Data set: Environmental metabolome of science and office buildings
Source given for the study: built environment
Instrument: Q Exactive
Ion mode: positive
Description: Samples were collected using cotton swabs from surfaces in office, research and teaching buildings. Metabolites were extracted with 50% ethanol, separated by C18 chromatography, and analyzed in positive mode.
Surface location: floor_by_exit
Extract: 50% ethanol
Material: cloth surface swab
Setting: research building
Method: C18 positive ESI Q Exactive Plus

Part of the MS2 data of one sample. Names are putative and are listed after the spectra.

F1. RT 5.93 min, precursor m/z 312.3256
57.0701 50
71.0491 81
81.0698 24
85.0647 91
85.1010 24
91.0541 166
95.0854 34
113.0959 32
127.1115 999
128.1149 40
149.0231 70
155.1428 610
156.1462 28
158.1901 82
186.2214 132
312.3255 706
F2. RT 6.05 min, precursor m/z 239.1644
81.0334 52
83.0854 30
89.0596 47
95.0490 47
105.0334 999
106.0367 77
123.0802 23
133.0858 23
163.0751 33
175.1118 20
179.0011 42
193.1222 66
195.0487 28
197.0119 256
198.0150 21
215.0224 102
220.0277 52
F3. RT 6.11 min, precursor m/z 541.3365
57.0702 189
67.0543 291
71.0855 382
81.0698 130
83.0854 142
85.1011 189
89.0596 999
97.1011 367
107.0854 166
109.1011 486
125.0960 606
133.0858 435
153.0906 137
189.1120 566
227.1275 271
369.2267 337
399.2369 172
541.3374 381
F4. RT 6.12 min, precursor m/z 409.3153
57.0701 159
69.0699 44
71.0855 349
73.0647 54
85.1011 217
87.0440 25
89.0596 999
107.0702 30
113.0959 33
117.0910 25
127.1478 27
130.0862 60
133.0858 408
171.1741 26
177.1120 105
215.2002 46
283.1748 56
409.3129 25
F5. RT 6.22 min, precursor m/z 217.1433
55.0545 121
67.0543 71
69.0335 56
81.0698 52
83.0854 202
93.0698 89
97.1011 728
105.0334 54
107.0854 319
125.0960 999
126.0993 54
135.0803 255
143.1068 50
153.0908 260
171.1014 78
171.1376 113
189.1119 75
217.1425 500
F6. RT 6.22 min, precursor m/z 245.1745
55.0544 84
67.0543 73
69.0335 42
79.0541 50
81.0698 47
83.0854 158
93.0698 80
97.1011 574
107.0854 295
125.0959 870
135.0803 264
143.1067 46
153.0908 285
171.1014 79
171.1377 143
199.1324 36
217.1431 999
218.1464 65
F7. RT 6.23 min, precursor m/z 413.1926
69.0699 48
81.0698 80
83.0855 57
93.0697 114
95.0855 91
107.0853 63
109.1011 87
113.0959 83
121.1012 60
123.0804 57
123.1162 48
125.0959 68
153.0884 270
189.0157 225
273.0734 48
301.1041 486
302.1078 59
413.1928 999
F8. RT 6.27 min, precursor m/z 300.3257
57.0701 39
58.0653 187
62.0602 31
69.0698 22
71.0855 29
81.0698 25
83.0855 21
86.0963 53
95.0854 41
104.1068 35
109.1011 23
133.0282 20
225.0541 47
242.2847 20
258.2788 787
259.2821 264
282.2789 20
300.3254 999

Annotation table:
F1 (312.3256): Composition C20H42NO+; not identified further.
Peak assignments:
  312.3255 = C20H42NO+ precursor
  186.2214 = C12H28N+ loss of C8H14O
  158.1901 = C10H24N+ loss of C10H18O
  155.1428 = C10H19O+ loss of C10H23N
  127.1115 = C8H15O+ loss of C12H27N
  85.0647 = C5H9O+
  71.0491 = C4H7O+
  57.0701 = C4H9+
F2 (239.1644): Likely formula C14H22O3 ([M+H]+, ion C14H23O3+).
Ranked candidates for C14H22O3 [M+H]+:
  CCOC(=O)CCCCCCCc1ccco1 (in silico) (13%)
  something else (87%)
Peak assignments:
  193.1222 = C12H17O2+ loss of C2H6O
  105.0334 = C7H5O+ loss of C7H18O2
  95.0490 = C6H7O+ loss of C8H16O2
  81.0334 = C5H5O+ loss of C9H18O2
F3 (541.3365): Best ion formula, uncertain: C29H49O9+.
Peak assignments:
  541.3374 = C29H49O9+ precursor
  399.2369 = C21H35O7+ loss of C8H14O2
  369.2267 = C20H33O6+ loss of C9H16O3
  227.1275 = C12H19O4+
  189.1120 = C9H17O4+
  153.0906 = C9H13O2+
  133.0858 = C6H13O3+
  125.0960 = C8H13O+
  109.1011 = C8H13+
  107.0854 = C8H11+
  97.1011 = C7H13+
  89.0596 = C4H9O2+
  85.1011 = C6H13+
  83.0854 = C6H11+
  81.0698 = C6H9+
  71.0855 = C5H11+
  67.0543 = C5H7+
  57.0702 = C4H9+
F4 (409.3153): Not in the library, but it fragments like Laureth-5 (CCCCCCCCCCCCOCCOCCOCCOCCOCCO) offset by +1.9793 = +O -CH2. So [M+H]+ of C21H44O7. The link is tentative.
Peak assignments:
  409.3129 = C21H45O7+ precursor
  177.1120 = C8H17O4+
  171.1741 = C11H23O+
  133.0858 = C6H13O3+
  127.1478 = C9H19+
  117.0910 = C6H13O2+
  113.0959 = C7H13O+
  89.0596 = C4H9O2+
  87.0440 = C4H7O2+
  85.1011 = C6H13+
  73.0647 = C4H9O+
  71.0855 = C5H11+
  69.0699 = C5H9+
  57.0701 = C4H9+
F5 (217.1433): Composition C11H21O4+; not identified further. May be an in-source fragment of F6.
Peak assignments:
  217.1425 = C11H21O4+ precursor
  189.1119 = C9H17O4+ loss of C2H4
  171.1376 = C10H19O2+ loss of CH2O2
  171.1014 = C9H15O3+ loss of C2H6O
  153.0908 = C9H13O2+ loss of C2H8O2
  143.1068 = C8H15O2+ loss of C3H6O2
  135.0803 = C9H11O+ loss of C2H10O3
  125.0960 = C8H13O+ loss of C3H8O3
  107.0854 = C8H11+ loss of C3H10O4
  105.0334 = C7H5O+ loss of C4H16O3
  97.1011 = C7H13+ loss of C4H8O4
  93.0698 = C7H9+ loss of C4H12O4
  83.0854 = C6H11+ loss of C5H10O4
  81.0698 = C6H9+ loss of C5H12O4
  69.0335 = C4H5O+ loss of C7H16O3
  67.0543 = C5H7+ loss of C6H14O4
  55.0545 = C4H7+ loss of C7H14O4
F6 (245.1745): Diethyl azelate, C13H24O4, [M+H]+, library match (level 2). SMILES CCOC(=O)CCCCCCCC(=O)OCC.
Peak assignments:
  217.1431 = C11H21O4+ loss of C2H4
  199.1324 = C11H19O3+ loss of C2H6O
  171.1377 = C10H19O2+ from *CCCCCCCC(=O)OCC
  171.1014 = C9H15O3+ loss of C4H10O
  143.1067 = C8H15O2+ from *CCCCCC(=O)OCC
  125.0959 = C8H13O+ loss of C5H12O3
  107.0854 = C8H11+ loss of C5H14O4
  97.1011 = C7H13+ loss of C6H12O4
  93.0698 = C7H9+ loss of C6H16O4
  83.0854 = C6H11+ loss of C7H14O4
  81.0698 = C6H9+ loss of C7H16O4
F7 (413.1926): Likely formula C22H30O6 ([M+Na]+, ion C22H30NaO6+). Likely class: Benzene and substituted derivatives.
Peak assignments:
  413.1928 = C22H30NaO6+ precursor
  301.1041 = C15H18NaO5+ loss of C7H12O
  273.0734 = C13H14NaO5+ loss of C9H16O
  189.0157 = C8H6NaO4+
  153.0884 = C7H14NaO2+
  125.0959 = C8H13O+
  123.1162 = C9H15+
  123.0804 = C8H11O+
  121.1012 = C9H13+
  113.0959 = C7H13O+
  109.1011 = C8H13+
  107.0853 = C8H11+
  95.0855 = C7H11+
  93.0697 = C7H9+
  83.0855 = C6H11+
  81.0698 = C6H9+
  69.0699 = C5H9+
F8 (300.3257): Composition C19H42NO+; not identified further. Likely class: Organonitrogen compounds.
Ranked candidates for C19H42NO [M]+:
  2-hydroxypropyl-dimethyl-tetradecylazanium, CCCCCCCCCCCCCC[N+](C)(C)CC(C)O (19%)
  something else (81%)
Peak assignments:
  300.3254 = C19H42NO+ precursor
  258.2788 = C16H36NO+ loss of C3H6
  104.1068 = C5H14NO+ loss of C14H28
  95.0854 = C7H11+
  86.0963 = C5H12N+
  58.0653 = C3H8N+
  57.0701 = C4H9+
